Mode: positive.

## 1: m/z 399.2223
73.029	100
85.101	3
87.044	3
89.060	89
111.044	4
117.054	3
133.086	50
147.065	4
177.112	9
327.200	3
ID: Ion C17H35O10+, likely [M+H]+ of C17H34O10; structure open. (p = 0.93). RT 0.9 min.
Fragment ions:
  177.112 = C8H17O4+
  89.060 = C4H9O2+
  73.029 = C3H5O2+
Structure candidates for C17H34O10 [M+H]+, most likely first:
  O=COCCOCCOCCOCCOCCOCCOCCOCCO (in silico) 17%
  O=C(O)CCOCCOCCOCCOCCOCCOCCOCCO 15%
  other 68%

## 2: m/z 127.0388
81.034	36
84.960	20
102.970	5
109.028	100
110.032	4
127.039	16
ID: Ion formula C6H7O3+; adduct and structure open. (p = 1.00). RT 1.0 min.
Fragment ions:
  127.039 = C6H7O3+ precursor
  109.028 = C6H5O2+
  81.034 = C5H5O+

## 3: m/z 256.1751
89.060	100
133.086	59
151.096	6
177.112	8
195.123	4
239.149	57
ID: pentaethylene glycol, OCCOCCOCCOCCOCCO; C10H22O6, [M+NH4]+. No standard was run. Class: Organooxygen compounds. (p = 0.91). RT 1.0 min.
Fragment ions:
  239.149 = C10H23O6+
  177.112 = C8H17O4+ (piece *CCOCCOCCOCCO)
  151.096 = C6H15O4+ (piece *OCCOCCOCCO)
  89.060 = C4H9O2+ (piece *CCOCCO)
Structure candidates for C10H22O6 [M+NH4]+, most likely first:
  pentaethylene glycol, OCCOCCOCCOCCOCCO 91%
  other 9%

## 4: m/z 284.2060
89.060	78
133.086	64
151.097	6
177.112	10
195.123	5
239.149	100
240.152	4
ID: Ion C12H30NO6+, likely [M+NH4]+ of C12H26O6; structure open. (p = 0.92). RT 1.0 min.
Fragment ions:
  239.149 = C10H23O6+
  195.123 = C8H19O5+
  151.097 = C6H15O4+
  89.060 = C4H9O2+
Structure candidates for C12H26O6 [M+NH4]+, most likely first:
  3,6,9,12,15-Pentaoxaheptadecan-1-ol, CCOCCOCCOCCOCCOCCO 54%
  other 46%

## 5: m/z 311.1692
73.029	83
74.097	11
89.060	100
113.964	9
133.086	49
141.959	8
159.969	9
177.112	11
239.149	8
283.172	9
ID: Ion C13H27O8+, likely [M+H]+ of C13H26O8; structure open. (p = 0.97). RT 1.0 min.
Fragment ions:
  239.149 = C10H23O6+
  177.112 = C8H17O4+
  89.060 = C4H9O2+
  73.029 = C3H5O2+
Structure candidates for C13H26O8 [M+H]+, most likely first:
  O=COCCOCCOCCOCCOCCOCCO 57%
  O=C(O)CCOCCOCCOCCOCCOCCO 3%
  other 40%

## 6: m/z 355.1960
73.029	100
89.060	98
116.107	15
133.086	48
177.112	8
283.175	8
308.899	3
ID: Ion C15H31O9+, likely [M+H]+ of C15H30O9; structure open. (p = 0.98). RT 1.1 min.
Fragment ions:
  283.175 = C12H27O7+
  177.112 = C8H17O4+
  89.060 = C4H9O2+
  73.029 = C3H5O2+
Structure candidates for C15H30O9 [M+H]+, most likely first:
  O=COCCOCCOCCOCCOCCOCCOCCO (in silico) 22%
  other 78%

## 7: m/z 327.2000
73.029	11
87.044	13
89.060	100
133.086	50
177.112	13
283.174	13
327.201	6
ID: Ion formula C14H31O8+; adduct and structure open. (p = 1.00). RT 1.1 min.
Fragment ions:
  327.201 = C14H31O8+ precursor
  283.174 = C12H27O7+
  177.112 = C8H17O4+
  89.060 = C4H9O2+
  87.044 = C4H7O2+
  73.029 = C3H5O2+

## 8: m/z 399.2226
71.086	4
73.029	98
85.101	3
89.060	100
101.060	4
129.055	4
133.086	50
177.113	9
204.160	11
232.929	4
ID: Ion C17H35O10+, likely [M+H]+ of C17H34O10; structure open. (p = 0.93). RT 1.1 min.
Fragment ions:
  177.113 = C8H17O4+
  89.060 = C4H9O2+
  73.029 = C3H5O2+
Structure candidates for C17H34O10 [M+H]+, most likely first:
  O=COCCOCCOCCOCCOCCOCCOCCOCCO (in silico) 17%
  O=C(O)CCOCCOCCOCCOCCOCCOCCOCCO 15%
  other 68%

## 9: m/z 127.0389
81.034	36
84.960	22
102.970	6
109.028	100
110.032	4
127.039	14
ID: Ion formula C6H7O3+; adduct and structure open. (p = 1.00). RT 1.1 min.
Fragment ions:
  127.039 = C6H7O3+ precursor
  109.028 = C6H5O2+
  81.034 = C5H5O+

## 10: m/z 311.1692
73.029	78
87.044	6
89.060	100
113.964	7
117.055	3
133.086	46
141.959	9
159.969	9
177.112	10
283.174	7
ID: Ion C13H27O8+, likely [M+H]+ of C13H26O8; structure open. (p = 0.97). RT 1.2 min.
Fragment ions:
  283.174 = C12H27O7+
  177.112 = C8H17O4+
  89.060 = C4H9O2+
  87.044 = C4H7O2+
  73.029 = C3H5O2+
Structure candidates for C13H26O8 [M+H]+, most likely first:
  O=COCCOCCOCCOCCOCCOCCO 58%
  O=C(O)CCOCCOCCOCCOCCOCCO 3%
  other 39%

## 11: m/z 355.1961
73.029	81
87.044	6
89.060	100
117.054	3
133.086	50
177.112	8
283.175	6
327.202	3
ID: Ion C15H31O9+, likely [M+H]+ of C15H30O9; structure open. (p = 0.98). RT 1.2 min.
Fragment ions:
  283.175 = C12H27O7+
  177.112 = C8H17O4+
  89.060 = C4H9O2+
  87.044 = C4H7O2+
  73.029 = C3H5O2+
Structure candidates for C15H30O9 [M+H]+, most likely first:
  O=COCCOCCOCCOCCOCCOCCOCCO (in silico) 22%
  other 78%

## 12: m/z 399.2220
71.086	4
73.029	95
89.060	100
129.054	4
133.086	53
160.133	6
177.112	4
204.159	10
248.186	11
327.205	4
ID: Ion C17H35O10+, likely [M+H]+ of C17H34O10; structure open. (p = 0.92). RT 1.3 min.
Fragment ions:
  89.060 = C4H9O2+
  73.029 = C3H5O2+
Structure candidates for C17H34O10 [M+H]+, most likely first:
  O=COCCOCCOCCOCCOCCOCCOCCOCCO (in silico) 17%
  O=C(O)CCOCCOCCOCCOCCOCCOCCOCCO 15%
  other 68%

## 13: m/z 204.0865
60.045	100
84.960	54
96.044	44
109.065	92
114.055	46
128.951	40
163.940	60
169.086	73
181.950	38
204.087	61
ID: Ion formula C8H14NO5+; adduct and structure open. (p = 0.99). RT 1.3 min.
Fragment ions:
  204.087 = C8H14NO5+ precursor
  114.055 = C5H8NO2+
  109.065 = C7H9O+
  96.044 = C5H6NO+
  60.045 = C2H6NO+
Structure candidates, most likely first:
  CC1=NC2C(O1)OC(CO)C(O)C2O as [M+H]+ 14%
  N-Acetyl-glucopyranosylamine, CC(=O)NC1OC(CO)C(O)C(O)C1O as [M+H-H2O]+ 4%
  CC(=O)NC(C=O)C1OCC(O)C1O as [M+H]+ 4%
  other 78%

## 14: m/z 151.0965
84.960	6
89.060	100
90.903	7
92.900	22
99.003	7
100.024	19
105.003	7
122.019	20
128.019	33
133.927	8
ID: Ion C6H15O4+, likely [M+H]+ of C6H14O4; structure open. (p = 0.96). RT 1.3 min.
Fragment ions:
  89.060 = C4H9O2+
Structure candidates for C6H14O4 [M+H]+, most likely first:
  Triethylene glycol, OCCOCCOCCO 56%
  other 44%

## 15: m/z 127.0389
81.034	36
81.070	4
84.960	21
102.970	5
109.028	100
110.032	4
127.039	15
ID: Ion formula C6H7O3+; adduct and structure open. (p = 1.00). RT 1.3 min.
Fragment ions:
  127.039 = C6H7O3+ precursor
  109.028 = C6H5O2+
  81.034 = C5H5O+

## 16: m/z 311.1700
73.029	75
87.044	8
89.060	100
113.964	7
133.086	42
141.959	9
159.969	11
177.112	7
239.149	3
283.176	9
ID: Ion C13H27O8+, likely [M+H]+ of C13H26O8; structure open. (p = 0.97). RT 1.4 min.
Fragment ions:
  283.176 = C12H27O7+
  177.112 = C8H17O4+
  89.060 = C4H9O2+
  87.044 = C4H7O2+
  73.029 = C3H5O2+
Structure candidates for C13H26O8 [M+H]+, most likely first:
  O=COCCOCCOCCOCCOCCOCCO 57%
  O=C(O)CCOCCOCCOCCOCCOCCO 3%
  other 40%

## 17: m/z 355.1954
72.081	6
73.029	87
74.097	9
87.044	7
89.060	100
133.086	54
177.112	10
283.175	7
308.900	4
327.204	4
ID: Ion C15H31O9+, likely [M+H]+ of C15H30O9; structure open. (p = 0.98). RT 1.4 min.
Fragment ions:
  283.175 = C12H27O7+
  177.112 = C8H17O4+
  89.060 = C4H9O2+
  87.044 = C4H7O2+
  73.029 = C3H5O2+
Structure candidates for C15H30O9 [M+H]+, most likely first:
  O=COCCOCCOCCOCCOCCOCCOCCO (in silico) 22%
  other 78%

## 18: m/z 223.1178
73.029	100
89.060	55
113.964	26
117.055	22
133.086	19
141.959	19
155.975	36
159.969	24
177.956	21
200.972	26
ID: Ion C9H19O6+, likely [M+H]+ of C9H18O6; structure open. (p = 0.93). RT 1.5 min.
Fragment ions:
  117.055 = C5H9O3+
  89.060 = C4H9O2+
  73.029 = C3H5O2+
Structure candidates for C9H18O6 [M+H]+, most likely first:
  2-[2-[2-(2-hydroxyethoxy)ethoxy]ethoxy]ethyl formate, O=COCCOCCOCCOCCO 63%
  other 37%

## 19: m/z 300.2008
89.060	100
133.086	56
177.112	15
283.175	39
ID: Hexaethylene glycol, OCCOCCOCCOCCOCCOCCO; C12H26O7, [M+NH4]+. No standard was run. (p = 0.95). RT 1.5 min.
Fragment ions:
  283.175 = C12H27O7+
  89.060 = C4H9O2+ (piece *CCOCCO)
Structure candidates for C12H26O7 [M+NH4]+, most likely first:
  Hexaethylene glycol, OCCOCCOCCOCCOCCOCCO 95%
  other 5%

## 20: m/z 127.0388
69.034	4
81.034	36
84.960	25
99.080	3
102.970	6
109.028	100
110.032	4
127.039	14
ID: Ion formula C6H7O3+; adduct and structure open. (p = 1.00). RT 1.5 min.
Fragment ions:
  127.039 = C6H7O3+ precursor
  109.028 = C6H5O2+
  81.034 = C5H5O+

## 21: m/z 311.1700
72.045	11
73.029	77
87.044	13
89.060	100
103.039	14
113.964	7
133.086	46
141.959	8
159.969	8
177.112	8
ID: Ion C13H27O8+, likely [M+H]+ of C13H26O8; structure open. (p = 0.96). RT 1.5 min.
Fragment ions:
  177.112 = C8H17O4+
  103.039 = C4H7O3+
  89.060 = C4H9O2+
  87.044 = C4H7O2+
  73.029 = C3H5O2+
Structure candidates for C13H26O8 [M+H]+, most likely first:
  O=COCCOCCOCCOCCOCCOCCO 57%
  O=C(O)CCOCCOCCOCCOCCOCCO 3%
  other 40%

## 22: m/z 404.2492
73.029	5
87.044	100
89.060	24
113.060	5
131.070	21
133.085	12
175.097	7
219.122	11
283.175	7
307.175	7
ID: Ion formula C16H38NO10+; adduct and structure open. Another ion of the same compound would help confirm this. (p = 0.95). RT 1.6 min.
Fragment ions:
  307.175 = C14H27O7+
  283.175 = C12H27O7+
  219.122 = C10H19O5+
  175.097 = C8H15O4+
  131.070 = C6H11O3+
  113.060 = C6H9O2+
  89.060 = C4H9O2+
  87.044 = C4H7O2+
  73.029 = C3H5O2+

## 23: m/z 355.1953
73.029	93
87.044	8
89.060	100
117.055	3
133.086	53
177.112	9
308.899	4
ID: Ion C15H31O9+, likely [M+H]+ of C15H30O9; structure open. (p = 0.98). RT 1.6 min.
Fragment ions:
  177.112 = C8H17O4+
  89.060 = C4H9O2+
  87.044 = C4H7O2+
  73.029 = C3H5O2+
Structure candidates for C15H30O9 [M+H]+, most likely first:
  O=COCCOCCOCCOCCOCCOCCOCCO (in silico) 22%
  other 78%

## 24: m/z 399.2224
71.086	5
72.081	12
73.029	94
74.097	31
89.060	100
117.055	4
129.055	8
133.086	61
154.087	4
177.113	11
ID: Ion C17H35O10+, likely [M+H]+ of C17H34O10; structure open. (p = 0.91). RT 1.6 min.
Fragment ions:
  177.113 = C8H17O4+
  129.055 = C6H9O3+
  117.055 = C5H9O3+
  89.060 = C4H9O2+
  73.029 = C3H5O2+
  71.086 = C5H11+
Structure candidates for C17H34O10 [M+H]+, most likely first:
  O=COCCOCCOCCOCCOCCOCCOCCOCCO (in silico) 17%
  O=C(O)CCOCCOCCOCCOCCOCCOCCOCCO 15%
  other 68%

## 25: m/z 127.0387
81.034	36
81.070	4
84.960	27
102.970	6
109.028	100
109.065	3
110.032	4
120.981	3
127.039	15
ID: Ion formula C6H7O3+; adduct and structure open. (p = 1.00). RT 1.7 min.
Fragment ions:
  127.039 = C6H7O3+ precursor
  109.028 = C6H5O2+
  81.034 = C5H5O+

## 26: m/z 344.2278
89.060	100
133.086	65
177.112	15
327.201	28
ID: heptaethylene glycol, OCCOCCOCCOCCOCCOCCOCCO; C14H30O8, [M+NH4]+. No standard was run. (p = 0.96). RT 1.7 min.
Fragment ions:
  327.201 = C14H31O8+
  177.112 = C8H17O4+ (piece *CCOCCOCCOCCO)
  89.060 = C4H9O2+ (piece *CCOCCO)
Structure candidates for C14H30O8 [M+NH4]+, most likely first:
  heptaethylene glycol, OCCOCCOCCOCCOCCOCCOCCO 96%
  other 4%

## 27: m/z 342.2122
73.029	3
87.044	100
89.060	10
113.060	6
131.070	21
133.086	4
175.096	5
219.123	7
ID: Ion C14H32NO8+, likely [M+NH4]+ of C14H28O8; structure open. (p = 0.99). RT 1.7 min.
Fragment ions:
  175.096 = C8H15O4+
  131.070 = C6H11O3+
  113.060 = C6H9O2+
  89.060 = C4H9O2+
  87.044 = C4H7O2+
Structure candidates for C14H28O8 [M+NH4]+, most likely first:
  formylmethyl hexaethylene glycol, O=CCOCCOCCOCCOCCOCCOCCO 27%
  O=C(O)CCCOCCOCCOCCOCCOCCO (in silico) 5%
  other 68%

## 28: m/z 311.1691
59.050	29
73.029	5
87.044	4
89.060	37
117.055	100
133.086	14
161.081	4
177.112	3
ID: Ion formula C13H27O8+; adduct and structure open. (p = 1.00). RT 1.8 min.
Fragment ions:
  117.055 = C5H9O3+
  89.060 = C4H9O2+
  87.044 = C4H7O2+
  73.029 = C3H5O2+
  59.050 = C3H7O+

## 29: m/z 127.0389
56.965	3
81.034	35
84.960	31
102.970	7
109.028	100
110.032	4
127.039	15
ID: Ion formula C6H7O3+; adduct and structure open. (p = 1.00). RT 1.8 min.
Fragment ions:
  127.039 = C6H7O3+ precursor
  109.028 = C6H5O2+
  81.034 = C5H5O+

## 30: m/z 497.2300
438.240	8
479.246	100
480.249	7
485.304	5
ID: Unknown. RT 2.0 min.

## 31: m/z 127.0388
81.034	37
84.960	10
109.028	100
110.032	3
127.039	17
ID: Ion formula C6H7O3+; adduct and structure open. (p = 1.00). RT 2.0 min.
Fragment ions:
  127.039 = C6H7O3+ precursor
  109.028 = C6H5O2+
  81.034 = C5H5O+

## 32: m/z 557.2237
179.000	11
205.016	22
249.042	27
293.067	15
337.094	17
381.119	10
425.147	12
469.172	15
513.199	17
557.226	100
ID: No confident match or formula. RT 2.0 min.

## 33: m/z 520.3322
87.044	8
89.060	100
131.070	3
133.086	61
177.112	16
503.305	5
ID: Level 2: undecaethylene glycol | C22H46O12 | [M+NH4]+ | OCCOCCOCCOCCOCCOCCOCCOCCOCCOCCOCCO. RT 2.1 min.
Fragment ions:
  503.305 = C22H47O12+
  177.112 = C8H17O4+ (piece *CCOCCOCCOCCO)
  131.070 = C6H11O3+
  89.060 = C4H9O2+ (piece *CCOCCO)
  87.044 = C4H7O2+

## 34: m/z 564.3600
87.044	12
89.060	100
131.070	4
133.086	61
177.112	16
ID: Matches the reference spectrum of dodecaethylene glycol. Formula C24H50O13, ion [M+NH4]+, structure OCCOCCOCCOCCOCCOCCOCCOCCOCCOCCOCCOCCO. RT 2.2 min.
Fragment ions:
  177.112 = C8H17O4+ (piece *CCOCCOCCOCCO)
  131.070 = C6H11O3+
  89.060 = C4H9O2+ (piece *CCOCCO)
  87.044 = C4H7O2+

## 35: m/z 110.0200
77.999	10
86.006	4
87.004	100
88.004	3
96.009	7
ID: No confident match or formula. RT 2.3 min.

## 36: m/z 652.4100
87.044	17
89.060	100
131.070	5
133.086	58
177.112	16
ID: Formula C28H58O15, ion [M+NH4]+. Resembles HO-PEG14-OH (OCCOCCOCCOCCOCCOCCOCCOCCOCCOCCOCCOCCOCCOCCO) but not peak for peak; possibly an isomer. RT 2.3 min.
Fragment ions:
  177.112 = C8H17O4+
  131.070 = C6H11O3+
  89.060 = C4H9O2+
  87.044 = C4H7O2+

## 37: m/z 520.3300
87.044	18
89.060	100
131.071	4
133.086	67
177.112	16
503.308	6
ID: C22H46O12, seen as [M+NH4]+. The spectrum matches undecaethylene glycol, OCCOCCOCCOCCOCCOCCOCCOCCOCCOCCOCCO (MSI level 2). RT 2.4 min.
Fragment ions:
  503.308 = C22H47O12+
  177.112 = C8H17O4+ (piece *CCOCCOCCOCCO)
  131.071 = C6H11O3+
  89.060 = C4H9O2+ (piece *CCOCCO)
  87.044 = C4H7O2+

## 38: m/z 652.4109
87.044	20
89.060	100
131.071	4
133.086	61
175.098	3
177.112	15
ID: [M+NH4]+ of C28H58O15. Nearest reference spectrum HO-PEG14-OH, OCCOCCOCCOCCOCCOCCOCCOCCOCCOCCOCCOCCOCCOCCO; the fit is partial, so an isomer is as likely. RT 2.6 min.
Fragment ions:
  177.112 = C8H17O4+
  131.071 = C6H11O3+
  89.060 = C4H9O2+
  87.044 = C4H7O2+

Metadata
Source given for the study: environmental samples
Instrument: Q Exactive
Study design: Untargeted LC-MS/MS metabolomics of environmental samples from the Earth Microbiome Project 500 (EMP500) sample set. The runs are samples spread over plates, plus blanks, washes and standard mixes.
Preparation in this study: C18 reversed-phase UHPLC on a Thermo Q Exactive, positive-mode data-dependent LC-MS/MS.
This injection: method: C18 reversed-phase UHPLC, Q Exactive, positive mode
Dataset: EMP 500 Metabolomics
